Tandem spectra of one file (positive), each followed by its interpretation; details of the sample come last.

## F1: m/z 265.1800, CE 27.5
mz = 67.055, RelativeIntensity = 30, label = C5H7+
mz = 69.071, RelativeIntensity = 100, label = C5H9+
mz = 79.055, RelativeIntensity = 31, label = C6H7+
mz = 81.034, RelativeIntensity = 32, label = C5H5O+
mz = 81.071, RelativeIntensity = 38, label = C6H9+
mz = 91.055, RelativeIntensity = 22, label = C7H7+
mz = 93.070, RelativeIntensity = 23, label = C7H9+
mz = 95.050, RelativeIntensity = 18, label = C6H7O+
mz = 107.050, RelativeIntensity = 23, label = C7H7O+
mz = 107.086, RelativeIntensity = 23, label = C8H11+
mz = 109.065, RelativeIntensity = 23, label = C7H9O+
mz = 131.086, RelativeIntensity = 33, label = C10H11+
mz = 149.096, RelativeIntensity = 56, label = C10H13O+
mz = 177.091, RelativeIntensity = 17, label = C11H13O2+
Call: Ion formula C16H25O3+; adduct and structure open. Estimated probability 0.99.

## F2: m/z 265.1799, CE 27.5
mz = 67.055, RelativeIntensity = 63, label = C5H7+
mz = 69.071, RelativeIntensity = 67, label = C5H9+
mz = 79.055, RelativeIntensity = 65, label = C6H7+
mz = 81.071, RelativeIntensity = 75, label = C6H9+
mz = 91.055, RelativeIntensity = 53, label = C7H7+
mz = 93.070, RelativeIntensity = 64, label = C7H9+
mz = 95.086, RelativeIntensity = 47, label = C7H11+
mz = 105.070, RelativeIntensity = 38, label = C8H9+
mz = 107.086, RelativeIntensity = 77, label = C8H11+
mz = 131.086, RelativeIntensity = 38, label = C10H11+
mz = 149.096, RelativeIntensity = 63, label = C10H13O+
mz = 229.158, RelativeIntensity = 48, label = C16H21O+
mz = 247.169, RelativeIntensity = 100, label = C16H23O2+
mz = 265.180, RelativeIntensity = 66, label = C16H25O3+ precursor
Call: Level 3: related to FA 18:4;O, with -C2H4 (-28.0313 Da). Likely C16H24O3, observed as [M+H]+. Likely change: C2H4 fewer (chain two carbons shorter). The scaffold is a hypothesis.

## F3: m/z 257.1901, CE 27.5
mz = 60.082, RelativeIntensity = 14
mz = 67.055, RelativeIntensity = 21, label = C5H7+
mz = 81.070, RelativeIntensity = 12, label = C6H9+
mz = 91.055, RelativeIntensity = 15, label = C7H7+
mz = 105.070, RelativeIntensity = 13, label = C8H9+
mz = 117.070, RelativeIntensity = 15, label = C9H9+
mz = 131.086, RelativeIntensity = 100, label = C10H11+
mz = 143.086, RelativeIntensity = 26, label = C11H11+
mz = 145.101, RelativeIntensity = 79, label = C11H13+
mz = 157.101, RelativeIntensity = 16, label = C12H13+
mz = 159.117, RelativeIntensity = 13, label = C12H15+
mz = 171.117, RelativeIntensity = 15, label = C13H15+
mz = 239.179, RelativeIntensity = 14, label = C18H23+
mz = 257.190, RelativeIntensity = 73, label = C18H25O+ precursor
Call: Ion formula C18H25O+; adduct and structure open. Estimated probability 1.00.

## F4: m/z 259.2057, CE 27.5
mz = 69.071, RelativeIntensity = 35, label = C5H9+
mz = 71.050, RelativeIntensity = 28, label = C4H7O+
mz = 85.065, RelativeIntensity = 24, label = C5H9O+
mz = 105.070, RelativeIntensity = 29, label = C8H9+
mz = 119.086, RelativeIntensity = 60, label = C9H11+
mz = 123.117, RelativeIntensity = 27, label = C9H15+
mz = 133.101, RelativeIntensity = 45, label = C10H13+
mz = 145.101, RelativeIntensity = 33, label = C11H13+
mz = 147.117, RelativeIntensity = 22, label = C11H15+
mz = 159.117, RelativeIntensity = 40, label = C12H15+
mz = 161.133, RelativeIntensity = 39, label = C12H17+
mz = 175.148, RelativeIntensity = 85, label = C13H19+
mz = 201.163, RelativeIntensity = 25, label = C15H21+
mz = 259.206, RelativeIntensity = 100, label = C18H27O+ precursor
Call: Ion formula C18H27O+; adduct and structure open. Likely class: Prenol lipids. Estimated probability 1.00.

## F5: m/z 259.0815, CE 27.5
mz = 57.034, RelativeIntensity = 20, label = C3H5O+
mz = 69.034, RelativeIntensity = 80, label = C4H5O+
mz = 81.034, RelativeIntensity = 15, label = C5H5O+
mz = 85.029, RelativeIntensity = 41, label = C4H5O2+
mz = 87.045, RelativeIntensity = 42, label = C4H7O2+
mz = 95.050, RelativeIntensity = 5, label = C6H7O+
mz = 97.029, RelativeIntensity = 100, label = C5H5O2+
mz = 99.045, RelativeIntensity = 8, label = C5H7O2+
mz = 115.039, RelativeIntensity = 40, label = C5H7O3+
mz = 123.044, RelativeIntensity = 7, label = C7H7O2+
mz = 127.039, RelativeIntensity = 8, label = C6H7O3+
mz = 133.050, RelativeIntensity = 27, label = C5H9O4+
mz = 169.050, RelativeIntensity = 7, label = C8H9O4+
mz = 259.081, RelativeIntensity = 10, label = C11H15O7+ precursor
Call: Ion formula C11H15O7+; adduct and structure open. Estimated probability 1.00.

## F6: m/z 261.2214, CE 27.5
mz = 67.055, RelativeIntensity = 29, label = C5H7+
mz = 79.055, RelativeIntensity = 45, label = C6H7+
mz = 81.071, RelativeIntensity = 38, label = C6H9+
mz = 91.055, RelativeIntensity = 32, label = C7H7+
mz = 93.070, RelativeIntensity = 62, label = C7H9+
mz = 95.086, RelativeIntensity = 25, label = C7H11+
mz = 105.070, RelativeIntensity = 19, label = C8H9+
mz = 107.086, RelativeIntensity = 40, label = C8H11+
mz = 119.086, RelativeIntensity = 16, label = C9H11+
mz = 121.101, RelativeIntensity = 37, label = C9H13+
mz = 135.117, RelativeIntensity = 29, label = C10H15+
mz = 149.132, RelativeIntensity = 19, label = C11H17+
mz = 243.211, RelativeIntensity = 19, label = C18H27+
mz = 261.221, RelativeIntensity = 100, label = C18H29O+ precursor
Call: Ion formula C18H29O+; adduct and structure open. Estimated probability 1.00.

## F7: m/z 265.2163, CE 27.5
mz = 55.055, RelativeIntensity = 10, label = C4H7+
mz = 67.055, RelativeIntensity = 100, label = C5H7+
mz = 69.071, RelativeIntensity = 9, label = C5H9+
mz = 79.055, RelativeIntensity = 12, label = C6H7+
mz = 81.071, RelativeIntensity = 96, label = C6H9+
mz = 93.070, RelativeIntensity = 12, label = C7H9+
mz = 95.086, RelativeIntensity = 92, label = C7H11+
mz = 107.086, RelativeIntensity = 7, label = C8H11+
mz = 109.102, RelativeIntensity = 73, label = C8H13+
mz = 121.101, RelativeIntensity = 7, label = C9H13+
mz = 123.117, RelativeIntensity = 34, label = C9H15+
mz = 135.117, RelativeIntensity = 5, label = C10H15+
mz = 137.132, RelativeIntensity = 8, label = C10H17+
mz = 265.216, RelativeIntensity = 71, label = C17H29O2+ precursor
Call: Ion formula C17H29O2+; adduct and structure open. Likely class: Fatty Acyls. Estimated probability 1.00.

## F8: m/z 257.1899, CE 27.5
mz = 67.055, RelativeIntensity = 18, label = C5H7+
mz = 81.071, RelativeIntensity = 15, label = C6H9+
mz = 91.055, RelativeIntensity = 17, label = C7H7+
mz = 105.070, RelativeIntensity = 16, label = C8H9+
mz = 117.070, RelativeIntensity = 23, label = C9H9+
mz = 129.070, RelativeIntensity = 14, label = C10H9+
mz = 131.086, RelativeIntensity = 48, label = C10H11+
mz = 143.086, RelativeIntensity = 18, label = C11H11+
mz = 145.101, RelativeIntensity = 71, label = C11H13+
mz = 157.101, RelativeIntensity = 17, label = C12H13+
mz = 159.117, RelativeIntensity = 27, label = C12H15+
mz = 171.117, RelativeIntensity = 18, label = C13H15+
mz = 239.179, RelativeIntensity = 27, label = C18H23+
mz = 257.190, RelativeIntensity = 100, label = C18H25O+ precursor
Call: Ion formula C18H25O+; adduct and structure open. Estimated probability 1.00.

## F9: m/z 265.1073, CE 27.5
mz = 107.050, RelativeIntensity = 31, label = C7H7O+
mz = 115.054, RelativeIntensity = 21, label = C9H7+
mz = 117.070, RelativeIntensity = 32, label = C9H9+
mz = 145.065, RelativeIntensity = 53, label = C10H9O+
mz = 159.081, RelativeIntensity = 25, label = C11H11O+
mz = 167.070, RelativeIntensity = 67, label = C9H11O3+
mz = 173.060, RelativeIntensity = 75, label = C11H9O2+
mz = 187.076, RelativeIntensity = 38, label = C12H11O2+
mz = 190.063, RelativeIntensity = 42, label = C11H10O3+•
mz = 205.086, RelativeIntensity = 100, label = C12H13O3+
mz = 217.086, RelativeIntensity = 30, label = C13H13O3+
mz = 219.102, RelativeIntensity = 31, label = C13H15O3+
mz = 247.097, RelativeIntensity = 47, label = C14H15O4+
mz = 265.107, RelativeIntensity = 25, label = C14H17O5+ precursor
Call: Ion formula C14H17O5+; adduct and structure open. Estimated probability 1.00.

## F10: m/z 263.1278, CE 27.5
mz = 97.065, RelativeIntensity = 14, label = C6H9O+
mz = 107.086, RelativeIntensity = 15, label = C8H11+
mz = 119.086, RelativeIntensity = 12, label = C9H11+
mz = 135.081, RelativeIntensity = 100, label = C9H11O+
mz = 173.096, RelativeIntensity = 12, label = C12H13O+
mz = 187.112, RelativeIntensity = 29, label = C13H15O+
mz = 199.112, RelativeIntensity = 20, label = C14H15O+
mz = 203.107, RelativeIntensity = 30, label = C13H15O2+
mz = 215.107, RelativeIntensity = 20, label = C14H15O2+
mz = 217.122, RelativeIntensity = 16, label = C14H17O2+
mz = 227.107, RelativeIntensity = 15, label = C15H15O2+
mz = 233.117, RelativeIntensity = 20, label = C14H17O3+
mz = 245.117, RelativeIntensity = 50, label = C15H17O3+
mz = 263.128, RelativeIntensity = 19, label = C15H19O4+ precursor
Call: Ion formula C15H19O4+; adduct and structure open. Estimated probability 1.00.

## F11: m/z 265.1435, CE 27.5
mz = 91.055, RelativeIntensity = 49, label = C7H7+
mz = 93.071, RelativeIntensity = 46, label = C7H9+
mz = 95.050, RelativeIntensity = 50, label = C6H7O+
mz = 105.070, RelativeIntensity = 70, label = C8H9+
mz = 119.086, RelativeIntensity = 100, label = C9H11+
mz = 121.065, RelativeIntensity = 53, label = C8H9O+
mz = 135.081, RelativeIntensity = 98, label = C9H11O+
mz = 147.080, RelativeIntensity = 52, label = C10H11O+
mz = 161.096, RelativeIntensity = 48, label = C11H13O+
mz = 175.076, RelativeIntensity = 77, label = C11H11O2+
mz = 187.112, RelativeIntensity = 45, label = C13H15O+
mz = 203.107, RelativeIntensity = 54, label = C13H15O2+
mz = 247.132, RelativeIntensity = 59
mz = 265.143, RelativeIntensity = 85, label = C15H21O4+ precursor
Call: Level 4: C15H21O4+.

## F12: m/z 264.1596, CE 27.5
mz = 118.065, RelativeIntensity = 1, label = C8H8N+
mz = 144.081, RelativeIntensity = 6, label = C10H10N+
mz = 158.096, RelativeIntensity = 2, label = C11H12N+
mz = 164.070, RelativeIntensity = 2
mz = 172.112, RelativeIntensity = 3, label = C12H14N+
mz = 176.071, RelativeIntensity = 4, label = C10H10NO2+
mz = 176.143, RelativeIntensity = 4, label = C12H18N+
mz = 190.087, RelativeIntensity = 2, label = C11H12NO2+
mz = 194.081, RelativeIntensity = 2, label = C10H12NO3+
mz = 202.159, RelativeIntensity = 29, label = C14H20N+
mz = 216.138, RelativeIntensity = 22, label = C14H18NO+
mz = 234.149, RelativeIntensity = 30, label = C14H20NO2+
mz = 246.149, RelativeIntensity = 3, label = C15H20NO2+
mz = 264.159, RelativeIntensity = 100, label = C15H22NO3+ precursor
Call: Ion formula C15H22NO3+; adduct and structure open. Estimated probability 1.00.

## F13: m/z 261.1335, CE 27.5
mz = 55.055, RelativeIntensity = 99, label = C4H7+
mz = 69.034, RelativeIntensity = 8, label = C4H5O+
mz = 71.050, RelativeIntensity = 7, label = C4H7O+
mz = 73.029, RelativeIntensity = 8, label = C3H5O2+
mz = 79.055, RelativeIntensity = 15, label = C6H7+
mz = 81.071, RelativeIntensity = 100, label = C6H9+
mz = 83.086, RelativeIntensity = 38, label = C6H11+
mz = 85.029, RelativeIntensity = 27, label = C4H5O2+
mz = 97.029, RelativeIntensity = 10, label = C5H5O2+
mz = 98.976, RelativeIntensity = 10
mz = 99.081, RelativeIntensity = 25, label = C6H11O+
mz = 116.986, RelativeIntensity = 7
mz = 133.050, RelativeIntensity = 13, label = C5H9O4+
mz = 145.050, RelativeIntensity = 8, label = C6H9O4+
Call: Ion formula C12H21O6+; adduct and structure open. Estimated probability 1.00.

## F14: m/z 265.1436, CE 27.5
mz = 95.050, RelativeIntensity = 56, label = C6H7O+
mz = 105.070, RelativeIntensity = 72, label = C8H9+
mz = 119.086, RelativeIntensity = 94, label = C9H11+
mz = 121.065, RelativeIntensity = 50, label = C8H9O+
mz = 135.081, RelativeIntensity = 90, label = C9H11O+
mz = 147.080, RelativeIntensity = 55, label = C10H11O+
mz = 159.081, RelativeIntensity = 54, label = C11H11O+
mz = 161.096, RelativeIntensity = 53, label = C11H13O+
mz = 175.075, RelativeIntensity = 89, label = C11H11O2+
mz = 187.112, RelativeIntensity = 52, label = C13H15O+
mz = 201.127, RelativeIntensity = 50, label = C14H17O+
mz = 203.107, RelativeIntensity = 65, label = C13H15O2+
mz = 247.133, RelativeIntensity = 67, label = C15H19O3+
mz = 265.143, RelativeIntensity = 100, label = C15H21O4+ precursor
Call: Best formula C15H20O4 as [M+H]+; not identified further.

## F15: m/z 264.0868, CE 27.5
mz = 130.065, RelativeIntensity = 5, label = C9H8N+
mz = 159.068, RelativeIntensity = 3
mz = 176.071, RelativeIntensity = 53, label = C10H10NO2+
mz = 204.066, RelativeIntensity = 16, label = C11H10NO3+
mz = 206.081, RelativeIntensity = 5, label = C11H12NO3+
mz = 232.060, RelativeIntensity = 10, label = C12H10NO4+
mz = 234.076, RelativeIntensity = 3, label = C12H12NO4+
mz = 264.087, RelativeIntensity = 100, label = C13H14NO5+ precursor
Call: Ion formula C13H14NO5+; adduct and structure open. Estimated probability 0.99.

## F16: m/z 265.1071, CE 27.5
mz = 115.055, RelativeIntensity = 23, label = C9H7+
mz = 117.070, RelativeIntensity = 44, label = C9H9+
mz = 145.065, RelativeIntensity = 81, label = C10H9O+
mz = 155.060, RelativeIntensity = 14
mz = 156.057, RelativeIntensity = 19, label = C11H8O+•
mz = 173.060, RelativeIntensity = 100, label = C11H9O2+
mz = 178.086, RelativeIntensity = 7
mz = 190.062, RelativeIntensity = 33, label = C11H10O3+•
mz = 202.062, RelativeIntensity = 5
mz = 203.070, RelativeIntensity = 14, label = C12H11O3+
mz = 205.086, RelativeIntensity = 89, label = C12H13O3+
mz = 217.086, RelativeIntensity = 54, label = C13H13O3+
mz = 222.112, RelativeIntensity = 12
mz = 235.096, RelativeIntensity = 11, label = C13H15O4+
Call: Ion formula C14H17O5+; adduct and structure open. Estimated probability 1.00.

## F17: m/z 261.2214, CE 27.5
mz = 67.055, RelativeIntensity = 29, label = C5H7+
mz = 79.055, RelativeIntensity = 41, label = C6H7+
mz = 81.071, RelativeIntensity = 33, label = C6H9+
mz = 91.055, RelativeIntensity = 18, label = C7H7+
mz = 93.070, RelativeIntensity = 57, label = C7H9+
mz = 95.086, RelativeIntensity = 25, label = C7H11+
mz = 105.070, RelativeIntensity = 13, label = C8H9+
mz = 107.086, RelativeIntensity = 35, label = C8H11+
mz = 119.086, RelativeIntensity = 12, label = C9H11+
mz = 121.101, RelativeIntensity = 30, label = C9H13+
mz = 135.117, RelativeIntensity = 27, label = C10H15+
mz = 149.132, RelativeIntensity = 20, label = C11H17+
mz = 243.211, RelativeIntensity = 21, label = C18H27+
mz = 261.221, RelativeIntensity = 100, label = C18H29O+ precursor
Call: Ion formula C18H29O+; adduct and structure open. Estimated probability 1.00.

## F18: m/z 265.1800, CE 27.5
mz = 67.055, RelativeIntensity = 29, label = C5H7+
mz = 69.071, RelativeIntensity = 52, label = C5H9+
mz = 79.055, RelativeIntensity = 53, label = C6H7+
mz = 81.071, RelativeIntensity = 27, label = C6H9+
mz = 91.055, RelativeIntensity = 31, label = C7H7+
mz = 93.070, RelativeIntensity = 27, label = C7H9+
mz = 95.086, RelativeIntensity = 23, label = C7H11+
mz = 105.070, RelativeIntensity = 26, label = C8H9+
mz = 107.086, RelativeIntensity = 100, label = C8H11+
mz = 122.071, RelativeIntensity = 34
mz = 143.070, RelativeIntensity = 28, label = C7H11O3+
mz = 145.101, RelativeIntensity = 26, label = C11H13+
mz = 247.169, RelativeIntensity = 41, label = C16H23O2+
mz = 265.180, RelativeIntensity = 27, label = C16H25O3+ precursor
Call: Ion formula C16H25O3+; adduct and structure open. Estimated probability 1.00.

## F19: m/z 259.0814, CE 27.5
mz = 57.034, RelativeIntensity = 16, label = C3H5O+
mz = 69.034, RelativeIntensity = 92, label = C4H5O+
mz = 81.034, RelativeIntensity = 18, label = C5H5O+
mz = 85.029, RelativeIntensity = 36, label = C4H5O2+
mz = 87.045, RelativeIntensity = 32, label = C4H7O2+
mz = 95.050, RelativeIntensity = 8, label = C6H7O+
mz = 97.029, RelativeIntensity = 100, label = C5H5O2+
mz = 99.045, RelativeIntensity = 12, label = C5H7O2+
mz = 111.044, RelativeIntensity = 6, label = C6H7O2+
mz = 115.039, RelativeIntensity = 35, label = C5H7O3+
mz = 123.044, RelativeIntensity = 9, label = C7H7O2+
mz = 127.039, RelativeIntensity = 11, label = C6H7O3+
mz = 133.050, RelativeIntensity = 23, label = C5H9O4+
mz = 259.082, RelativeIntensity = 8, label = C11H15O7+ precursor
Call: Ion formula C11H15O7+; adduct and structure open. Estimated probability 1.00.

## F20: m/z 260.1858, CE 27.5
mz = 67.055, RelativeIntensity = 14, label = C5H7+
mz = 71.050, RelativeIntensity = 18, label = C4H7O+
mz = 79.055, RelativeIntensity = 13, label = C6H7+
mz = 81.034, RelativeIntensity = 15, label = C5H5O+
mz = 81.071, RelativeIntensity = 14, label = C6H9+
mz = 91.055, RelativeIntensity = 17, label = C7H7+
mz = 93.071, RelativeIntensity = 12, label = C7H9+
mz = 119.086, RelativeIntensity = 11, label = C9H11+
mz = 133.101, RelativeIntensity = 17, label = C10H13+
mz = 149.096, RelativeIntensity = 18, label = C10H13O+
mz = 157.101, RelativeIntensity = 13, label = C12H13+
mz = 175.112, RelativeIntensity = 14, label = C12H15O+
mz = 193.122, RelativeIntensity = 35, label = C12H17O2+
mz = 211.133, RelativeIntensity = 100, label = C12H19O3+
Call: Ion formula C13H26NO4+; adduct and structure open. Estimated probability 1.00.
